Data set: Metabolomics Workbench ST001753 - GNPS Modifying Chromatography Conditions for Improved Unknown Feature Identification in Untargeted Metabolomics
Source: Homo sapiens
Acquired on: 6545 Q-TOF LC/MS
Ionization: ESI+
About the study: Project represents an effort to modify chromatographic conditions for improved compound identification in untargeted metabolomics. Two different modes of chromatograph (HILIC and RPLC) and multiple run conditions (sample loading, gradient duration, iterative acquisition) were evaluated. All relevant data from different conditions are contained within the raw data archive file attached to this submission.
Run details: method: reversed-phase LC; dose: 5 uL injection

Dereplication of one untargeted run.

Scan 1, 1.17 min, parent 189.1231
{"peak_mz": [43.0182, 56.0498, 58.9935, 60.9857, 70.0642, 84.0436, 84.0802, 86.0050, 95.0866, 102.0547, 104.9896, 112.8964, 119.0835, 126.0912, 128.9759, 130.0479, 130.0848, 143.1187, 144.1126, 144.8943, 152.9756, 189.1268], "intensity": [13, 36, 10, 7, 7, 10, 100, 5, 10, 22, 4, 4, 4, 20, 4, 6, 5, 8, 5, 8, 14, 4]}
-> Ion C8H17N2O3+, likely [M+H]+ of C8H16N2O3; structure open. Class: Carboxylic acids and derivatives. Estimated probability 0.90.
Peak formulas, by exact mass: 43.0182 C2H3O+ | 56.0498 C3H6N+ | 70.0642 C4H8N+ | 84.0436 C4H6NO+ | 84.0802 C5H10N+ | 95.0866 C7H11+ loss of CH6N2O3 | 102.0547 C4H8NO2+ loss of C4H9NO | 126.0912 C7H12NO+ loss of CH5NO2 | 143.1187 C7H15N2O+ loss of CH2O2
Ranked candidates for C8H16N2O3 [M+H]+: N-alpha-acetyllysine, CC(=O)NC(CCCCN)C(=O)O, p=0.32 | none of these, p=0.68

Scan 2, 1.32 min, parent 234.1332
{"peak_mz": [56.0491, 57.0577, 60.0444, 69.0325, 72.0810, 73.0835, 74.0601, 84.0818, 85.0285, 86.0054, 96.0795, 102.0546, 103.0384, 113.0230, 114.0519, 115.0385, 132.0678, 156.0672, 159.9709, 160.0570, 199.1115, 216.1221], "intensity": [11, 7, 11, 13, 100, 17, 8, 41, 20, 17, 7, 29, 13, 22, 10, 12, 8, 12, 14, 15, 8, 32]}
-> Tentative composition C10H20NO5+. Estimated probability 0.81.
Peak formulas, by exact mass: 56.0491 C3H6N+ | 60.0444 C2H6NO+ | 69.0325 C4H5O+ | 72.0810 C4H10N+ | 74.0601 C3H8NO+ | 84.0818 C5H10N+ | 85.0285 C4H5O2+ | 96.0795 C6H10N+ | 102.0546 C4H8NO2+ | 103.0384 C4H7O3+ | 113.0230 C5H5O3+ | 115.0385 C5H7O3+ | 216.1221 C10H18NO4+ loss of H2O

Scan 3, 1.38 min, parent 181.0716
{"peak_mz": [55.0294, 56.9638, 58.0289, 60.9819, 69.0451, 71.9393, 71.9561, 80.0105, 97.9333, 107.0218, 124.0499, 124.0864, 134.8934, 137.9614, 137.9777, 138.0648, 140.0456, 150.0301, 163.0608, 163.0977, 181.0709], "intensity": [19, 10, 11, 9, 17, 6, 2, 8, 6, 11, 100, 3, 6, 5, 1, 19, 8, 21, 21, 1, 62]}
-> Ion C7H9N4O2+, likely [M+H]+ of C7H8N4O2; structure open. Estimated probability 0.95.
Peak formulas, by exact mass: 55.0294 C2H3N2+ | 58.0289 C2H4NO+ | 69.0451 C3H5N2+ | 124.0499 C5H6N3O+ loss of C2H3NO | 138.0648 C6H8N3O+ loss of HNCO | 140.0456 C5H6N3O2+ loss of C2H3N | 150.0301 C6H4N3O2+ loss of CH5N | 163.0608 C7H7N4O+ loss of H2O | 181.0709 C7H9N4O2+ (precursor)
Ranked candidates for C7H8N4O2 [M+H]+: Theophylline, Cn1c(=O)c2[nH]cnc2n(C)c1=O, p=0.17 | Cn1c2ncnc-2c(O)n(C)c1=O, p=0.11 | Theobromine, Cn1cnc2c1c(=O)[nH]c(=O)n2C, p=0.06 | none of these, p=0.66

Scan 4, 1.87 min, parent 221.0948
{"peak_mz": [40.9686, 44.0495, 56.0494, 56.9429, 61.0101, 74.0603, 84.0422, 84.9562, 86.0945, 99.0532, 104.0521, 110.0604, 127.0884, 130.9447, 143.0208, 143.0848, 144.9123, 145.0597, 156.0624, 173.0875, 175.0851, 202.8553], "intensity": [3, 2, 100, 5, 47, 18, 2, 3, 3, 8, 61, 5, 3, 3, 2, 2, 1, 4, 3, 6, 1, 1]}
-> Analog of Met-Leu (CSCCC(N)C(=O)NC(CC(C)C)C(=O)O); mass difference -42.0470, -C3H6. So [M+H]+ of C8H16N2O3S. The link is tentative.
Peak formulas, by exact mass: 44.0495 C2H6N+ | 56.0494 C3H6N+ | 61.0101 C2H5S+ | 74.0603 C3H8NO+ | 104.0521 C4H10NS+

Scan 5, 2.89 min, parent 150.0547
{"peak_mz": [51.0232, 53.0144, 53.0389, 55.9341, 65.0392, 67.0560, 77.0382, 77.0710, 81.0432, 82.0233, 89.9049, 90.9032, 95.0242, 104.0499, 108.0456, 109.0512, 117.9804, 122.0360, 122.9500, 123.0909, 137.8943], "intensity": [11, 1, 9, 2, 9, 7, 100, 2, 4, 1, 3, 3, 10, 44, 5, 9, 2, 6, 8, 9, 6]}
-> Ion C8H8NO2+, likely [M+H]+ of C8H7NO2; structure open. Estimated probability 0.92.
Peak formulas, by exact mass: 51.0232 C4H3+ loss of C4H5NO2 | 53.0389 C4H5+ loss of C4H3NO2 | 65.0392 C5H5+ loss of C3H3NO2 | 77.0382 C6H5+ loss of C2H3NO2 | 104.0499 C7H6N+ loss of CH2O2
Ranked candidates for C8H7NO2 [M+H]+: 2H-1,4-Benzoxazin-3(4H)-one, O=C1COc2ccccc2N1, p=0.17 | none of these, p=0.83

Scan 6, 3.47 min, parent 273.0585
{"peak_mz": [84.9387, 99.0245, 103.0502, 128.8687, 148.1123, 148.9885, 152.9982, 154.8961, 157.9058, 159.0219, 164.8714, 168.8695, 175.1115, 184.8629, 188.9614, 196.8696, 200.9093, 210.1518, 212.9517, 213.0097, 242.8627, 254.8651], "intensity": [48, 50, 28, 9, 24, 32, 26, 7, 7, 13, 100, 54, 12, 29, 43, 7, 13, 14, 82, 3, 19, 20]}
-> No confident match or formula.

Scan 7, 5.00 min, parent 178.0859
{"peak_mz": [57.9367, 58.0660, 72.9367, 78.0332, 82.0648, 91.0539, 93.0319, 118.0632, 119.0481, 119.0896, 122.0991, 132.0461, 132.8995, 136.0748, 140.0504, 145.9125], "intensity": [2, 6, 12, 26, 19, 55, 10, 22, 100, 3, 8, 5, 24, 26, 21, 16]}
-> Ion C10H12NO2+, likely [M+H]+ of C10H11NO2; structure open. Estimated probability 0.93.
Peak formulas, by exact mass: 58.0660 C3H8N+ | 78.0332 C5H4N+ | 82.0648 C5H8N+ loss of C5H4O2 | 91.0539 C7H7+ loss of C3H5NO2 | 119.0481 C8H7O+ loss of C2H5NO | 136.0748 C8H10NO+ loss of C2H2O
Ranked candidates for C10H11NO2 [M+H]+: N-[(E)-2-(2-hydroxyphenyl)ethenyl]acetamide, CC(=O)NC=Cc1ccccc1O, p=0.11 | CC(=O)N1C(=O)CC2=CCC=CC21 (in silico), p=0.04 | CC(=O)NC=Cc1cccc(O)c1 (in silico), p=0.03 | none of these, p=0.82

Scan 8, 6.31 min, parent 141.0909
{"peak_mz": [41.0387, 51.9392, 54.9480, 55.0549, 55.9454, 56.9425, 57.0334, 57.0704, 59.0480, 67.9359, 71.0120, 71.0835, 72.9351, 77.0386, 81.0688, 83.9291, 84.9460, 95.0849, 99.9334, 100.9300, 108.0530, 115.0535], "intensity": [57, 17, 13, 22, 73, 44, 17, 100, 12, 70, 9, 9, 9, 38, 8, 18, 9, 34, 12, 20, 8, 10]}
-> Composition C8H13O2+; not identified further. Estimated probability 0.99.
Peak formulas, by exact mass: 41.0387 C3H5+ | 55.0549 C4H7+ loss of C4H6O2 | 57.0334 C3H5O+ loss of C5H8O | 57.0704 C4H9+ loss of C4H4O2 | 59.0480 C3H7O+ loss of C5H6O | 71.0120 C3H3O2+ loss of C5H10 | 77.0386 C6H5+ loss of C2H8O2 | 81.0688 C6H9+ loss of C2H4O2 | 95.0849 C7H11+ loss of CH2O2
Ranked candidates for C8H12O2 [M+H]+: Vinylcyclohexene dioxide, C1CC2OC2CC1C1CO1, p=0.23 | 1,5-dimethyl-4,8-dioxatricyclo[5.1.0.03,5]octane, CC12CC3OC3(C)CC1O2, p=0.04 | none of these, p=0.73

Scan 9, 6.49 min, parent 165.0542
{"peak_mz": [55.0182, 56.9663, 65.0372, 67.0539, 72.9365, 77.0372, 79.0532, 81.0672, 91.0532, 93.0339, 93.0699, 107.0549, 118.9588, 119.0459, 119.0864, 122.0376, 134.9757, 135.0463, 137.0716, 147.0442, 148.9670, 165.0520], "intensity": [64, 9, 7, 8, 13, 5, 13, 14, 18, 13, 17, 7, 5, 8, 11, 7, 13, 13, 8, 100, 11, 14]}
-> Composition C9H9O3+; not identified further. Estimated probability 1.00.
Peak formulas, by exact mass: 55.0182 C3H3O+ | 67.0539 C5H7+ loss of C4H2O3 | 79.0532 C6H7+ loss of C3H2O3 | 91.0532 C7H7+ loss of C2H2O3 | 93.0339 C6H5O+ loss of C3H4O2 | 93.0699 C7H9+ loss of C2O3 | 147.0442 C9H7O2+ loss of H2O

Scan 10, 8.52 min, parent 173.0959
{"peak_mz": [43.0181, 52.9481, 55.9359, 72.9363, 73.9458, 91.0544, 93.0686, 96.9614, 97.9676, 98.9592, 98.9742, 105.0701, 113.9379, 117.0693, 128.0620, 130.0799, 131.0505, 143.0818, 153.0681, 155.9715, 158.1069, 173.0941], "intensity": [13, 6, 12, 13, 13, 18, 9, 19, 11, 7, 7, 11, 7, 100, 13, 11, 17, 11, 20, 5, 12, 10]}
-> Composition C12H13O+; not identified further. Estimated probability 0.97.
Peak formulas, by exact mass: 43.0181 C2H3O+ | 91.0544 C7H7+ loss of C5H6O | 93.0686 C7H9+ loss of C5H4O | 105.0701 C8H9+ loss of C4H4O | 117.0693 C9H9+ loss of C3H4O | 128.0620 C10H8+• | 173.0941 C12H13O+ (precursor)

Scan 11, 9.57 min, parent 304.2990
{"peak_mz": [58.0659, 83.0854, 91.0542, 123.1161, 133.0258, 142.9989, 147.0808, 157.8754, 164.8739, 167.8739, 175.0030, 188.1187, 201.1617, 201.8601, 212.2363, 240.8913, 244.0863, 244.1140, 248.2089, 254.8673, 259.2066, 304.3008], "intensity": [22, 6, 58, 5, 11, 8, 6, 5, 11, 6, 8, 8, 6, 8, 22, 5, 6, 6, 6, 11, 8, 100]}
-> Composition C21H38N+; not identified further. Class: Benzene and substituted derivatives. Estimated probability 0.94.
Peak formulas, by exact mass: 58.0659 C3H8N+ | 83.0854 C6H11+ | 91.0542 C7H7+ | 123.1161 C9H15+ | 212.2363 C14H30N+ loss of C7H8 | 304.3008 C21H38N+ (precursor)

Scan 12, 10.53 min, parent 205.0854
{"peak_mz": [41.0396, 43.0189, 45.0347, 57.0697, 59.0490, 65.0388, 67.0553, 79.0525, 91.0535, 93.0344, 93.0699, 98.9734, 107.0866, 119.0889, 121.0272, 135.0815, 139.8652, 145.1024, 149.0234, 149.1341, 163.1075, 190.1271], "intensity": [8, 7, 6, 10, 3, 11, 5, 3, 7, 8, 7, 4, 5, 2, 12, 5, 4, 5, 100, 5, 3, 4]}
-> Composition C12H13O3+; not identified further. Estimated probability 1.00.
Peak formulas, by exact mass: 41.0396 C3H5+ | 43.0189 C2H3O+ | 57.0697 C4H9+ | 65.0388 C5H5+ | 67.0553 C5H7+ | 91.0535 C7H7+ | 93.0344 C6H5O+ | 93.0699 C7H9+ | 107.0866 C8H11+ loss of C4H2O3 | 121.0272 C7H5O2+ loss of C5H8O | 135.0815 C9H11O+ loss of C3H2O2 | 149.0234 C8H5O3+ loss of C4H8

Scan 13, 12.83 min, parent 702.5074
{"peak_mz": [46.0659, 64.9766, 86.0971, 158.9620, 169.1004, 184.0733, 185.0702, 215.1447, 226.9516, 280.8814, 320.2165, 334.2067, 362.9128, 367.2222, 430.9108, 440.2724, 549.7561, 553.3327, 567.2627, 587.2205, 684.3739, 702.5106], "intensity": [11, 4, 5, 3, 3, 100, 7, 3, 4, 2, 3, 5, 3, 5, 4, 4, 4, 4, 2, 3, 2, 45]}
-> phosphatidylcholine; PC 30:2; C38H72NO8P; [M+H]+. Sum composition; the individual chains are not resolved.
Peak formulas, by exact mass: 46.0659 C2H8N+ | 86.0971 C5H12N+ | 184.0733 C5H15NO4P+ | 367.2222 C17H36O6P+ | 702.5106 C38H73NO8P+ (precursor)

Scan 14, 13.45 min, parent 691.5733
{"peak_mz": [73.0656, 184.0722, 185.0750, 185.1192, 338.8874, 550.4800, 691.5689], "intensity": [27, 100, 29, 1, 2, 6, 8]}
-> sphingomyelin; SM 33:0;O2; C38H79N2O6P; [M+H]+.
Peak formulas, by exact mass: 73.0656 C4H9O+ | 184.0722 C5H15NO4P+ | 691.5689 C38H80N2O6P+ (precursor)

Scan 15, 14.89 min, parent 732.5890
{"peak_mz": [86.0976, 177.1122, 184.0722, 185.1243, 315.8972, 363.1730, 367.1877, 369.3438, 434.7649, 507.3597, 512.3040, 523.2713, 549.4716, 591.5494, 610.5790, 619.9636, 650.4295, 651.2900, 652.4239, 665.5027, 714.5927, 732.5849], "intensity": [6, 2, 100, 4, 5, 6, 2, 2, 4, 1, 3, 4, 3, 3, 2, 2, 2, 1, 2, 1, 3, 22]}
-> [M+H]+ of PC O-33:1, C41H82NO7P (rule-based lipid annotation).
Peak formulas, by exact mass: 184.0722 C5H15NO4P+ | 732.5849 C41H83NO7P+ (precursor)

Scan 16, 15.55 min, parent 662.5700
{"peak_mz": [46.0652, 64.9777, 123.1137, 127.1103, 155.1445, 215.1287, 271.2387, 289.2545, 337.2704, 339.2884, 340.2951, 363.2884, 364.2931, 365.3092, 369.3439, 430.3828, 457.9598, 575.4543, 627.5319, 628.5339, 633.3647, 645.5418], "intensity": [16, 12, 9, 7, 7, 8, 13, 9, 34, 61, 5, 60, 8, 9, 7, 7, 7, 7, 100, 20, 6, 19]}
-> Composition C41H76NO5+; not identified further. Class: Glycerolipids. Estimated probability 0.99.
Peak formulas, by exact mass: 215.1287 C11H19O4+ | 339.2884 C21H39O3+ | 363.2884 C23H39O3+ | 627.5319 C41H71O4+ loss of H2O + NH3 | 645.5418 C41H73O5+ loss of NH3

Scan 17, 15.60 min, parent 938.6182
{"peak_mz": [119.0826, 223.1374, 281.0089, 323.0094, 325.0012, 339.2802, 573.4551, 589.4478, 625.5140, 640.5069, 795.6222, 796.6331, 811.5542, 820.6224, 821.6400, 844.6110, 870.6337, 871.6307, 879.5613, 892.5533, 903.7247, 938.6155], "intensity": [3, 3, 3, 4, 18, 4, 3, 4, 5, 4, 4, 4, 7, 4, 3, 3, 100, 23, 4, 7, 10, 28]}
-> Unassigned.

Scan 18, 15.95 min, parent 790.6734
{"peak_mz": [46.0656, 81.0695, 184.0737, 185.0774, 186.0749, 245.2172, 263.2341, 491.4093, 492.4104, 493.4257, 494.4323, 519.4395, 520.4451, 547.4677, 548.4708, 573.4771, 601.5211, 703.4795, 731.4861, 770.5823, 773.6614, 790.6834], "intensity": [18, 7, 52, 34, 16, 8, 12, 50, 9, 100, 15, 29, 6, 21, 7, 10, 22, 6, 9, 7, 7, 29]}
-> Lipid: PC O-37:0 (C45H92NO7P, [M+H]+). Sum composition; the individual chains are not resolved.
Peak formulas, by exact mass: 46.0656 C2H8N+ | 81.0695 C6H9+ | 184.0737 C5H15NO4P+ | 186.0749 C8H12NO4+ | 494.4323 C27H61NO4P+

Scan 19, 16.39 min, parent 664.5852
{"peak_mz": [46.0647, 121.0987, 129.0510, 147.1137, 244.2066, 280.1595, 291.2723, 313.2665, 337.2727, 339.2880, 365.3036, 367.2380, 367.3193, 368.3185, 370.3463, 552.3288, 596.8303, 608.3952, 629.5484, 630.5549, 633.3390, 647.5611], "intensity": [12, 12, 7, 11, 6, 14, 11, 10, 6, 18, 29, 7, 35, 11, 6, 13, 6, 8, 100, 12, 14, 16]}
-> Composition C41H78NO5+; not identified further. Class: Glycerolipids. Estimated probability 0.97.
Peak formulas, by exact mass: 244.2066 C17H26N+ | 337.2727 C21H37O3+ | 339.2880 C21H39O3+ | 365.3036 C23H41O3+ | 367.3193 C23H43O3+ | 629.5484 C41H73O4+ loss of H2O + NH3 | 630.5549 C41H74O4+• | 647.5611 C41H75O5+ loss of NH3

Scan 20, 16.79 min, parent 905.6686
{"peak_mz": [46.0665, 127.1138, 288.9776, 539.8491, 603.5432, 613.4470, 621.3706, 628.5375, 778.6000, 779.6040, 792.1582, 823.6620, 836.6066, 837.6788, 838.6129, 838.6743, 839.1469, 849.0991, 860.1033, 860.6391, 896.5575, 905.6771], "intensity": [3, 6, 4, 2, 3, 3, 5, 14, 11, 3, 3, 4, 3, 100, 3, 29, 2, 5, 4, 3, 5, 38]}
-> No annotation.

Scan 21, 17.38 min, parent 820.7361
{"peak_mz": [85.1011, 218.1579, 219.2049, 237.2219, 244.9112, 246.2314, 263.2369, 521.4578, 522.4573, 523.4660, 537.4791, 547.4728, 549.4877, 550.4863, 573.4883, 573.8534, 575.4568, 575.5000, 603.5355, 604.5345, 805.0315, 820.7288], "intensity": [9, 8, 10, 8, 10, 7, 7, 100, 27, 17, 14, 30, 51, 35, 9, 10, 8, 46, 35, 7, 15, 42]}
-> Composition C51H98NO6+; not identified further. Class: Glycerolipids. Estimated probability 0.98.
Peak formulas, by exact mass: 85.1011 C6H13+ | 237.2219 C16H29O+ | 263.2369 C18H31O+ | 521.4578 C33H61O4+ | 547.4728 C35H63O4+ | 549.4877 C35H65O4+ | 550.4863 C34H64NO4+ | 575.5000 C37H67O4+ | 603.5355 C39H71O4+ | 820.7288 C51H98NO6+ (precursor)

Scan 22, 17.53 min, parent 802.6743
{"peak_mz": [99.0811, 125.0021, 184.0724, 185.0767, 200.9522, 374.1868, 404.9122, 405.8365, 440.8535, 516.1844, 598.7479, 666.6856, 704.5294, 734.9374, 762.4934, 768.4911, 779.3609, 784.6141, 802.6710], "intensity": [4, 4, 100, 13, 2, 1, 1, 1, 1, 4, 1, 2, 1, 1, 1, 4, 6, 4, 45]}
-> Ion C46H93NO7P+, likely [M+H]+ of C46H92NO7P; structure open. Estimated probability 0.94.
Peak formulas, by exact mass: 184.0724 C5H15NO4P+ | 802.6710 C46H93NO7P+ (precursor)
